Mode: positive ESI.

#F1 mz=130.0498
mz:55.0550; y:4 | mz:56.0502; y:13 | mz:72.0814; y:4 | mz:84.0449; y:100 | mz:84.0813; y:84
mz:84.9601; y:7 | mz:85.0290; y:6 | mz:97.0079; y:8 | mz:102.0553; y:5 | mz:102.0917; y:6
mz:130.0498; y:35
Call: Ion formula C5H8NO3+; adduct and structure open. Retention 1.2 min.
Possible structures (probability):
- Pyroglutamic acid, O=C1CCC(C(=O)O)N1 as [M+H]+, p=28%
- glutamic acid, NC(CCC(=O)O)C(=O)O as [M+H-H2O]+, p=11%
- 4-Oxoproline, O=C1CNC(C(=O)O)C1 as [M+H]+, p=5%
- other, p=56%
Assigned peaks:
- 130.0498: precursor
- 102.0553: C4H8NO2+ (CO lost)
- 85.0290: C4H5O2+ (CH3NO lost)
- 84.0449: C4H6NO+ (CH2O2 lost)
- 56.0502: C3H6N+ (C2H2O3 lost)

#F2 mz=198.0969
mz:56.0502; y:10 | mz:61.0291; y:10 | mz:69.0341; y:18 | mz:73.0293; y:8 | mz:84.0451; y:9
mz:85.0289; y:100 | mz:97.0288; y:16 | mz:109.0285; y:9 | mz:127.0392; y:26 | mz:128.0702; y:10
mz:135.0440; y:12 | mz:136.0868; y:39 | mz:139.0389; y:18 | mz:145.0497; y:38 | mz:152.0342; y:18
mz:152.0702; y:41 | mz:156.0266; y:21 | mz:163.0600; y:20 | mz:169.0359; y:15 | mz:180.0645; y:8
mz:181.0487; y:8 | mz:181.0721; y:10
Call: Ion formula C6H16NO6+; adduct and structure open. Retention 1.3 min.
Assigned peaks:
- 163.0600: C6H11O5+ (H2O + NH3 lost)
- 145.0497: C6H9O4+ (2 H2O + NH3 lost)
- 127.0392: C6H7O3+ (H9NO3 lost)
- 109.0285: C6H5O2+ (H11NO4 lost)
- 97.0288: C5H5O2+
- 85.0289: C4H5O2+
- 84.0451: C4H6NO+
- 73.0293: C3H5O2+
- 69.0341: C4H5O+
- 61.0291: C2H5O2+
- 56.0502: C3H6N+

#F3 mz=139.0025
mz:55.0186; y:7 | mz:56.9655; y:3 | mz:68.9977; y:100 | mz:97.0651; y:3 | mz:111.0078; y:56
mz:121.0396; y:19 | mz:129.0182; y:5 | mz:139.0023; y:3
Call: Ion formula C6H3O4+; adduct and structure open. Possibly formed in the source. Retention 1.3 min.
Assigned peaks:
- 139.0023: precursor
- 111.0078: C5H3O3+ (CO lost)
- 68.9977: C3HO2+ (C3H2O2 lost)
- 55.0186: C3H3O+ (C3O3 lost)

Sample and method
Species: Homo sapiens
Study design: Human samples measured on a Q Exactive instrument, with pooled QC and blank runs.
This injection: method: Q Exactive
Title: data grenoble-08-06-2020-blabla
Tags: chu
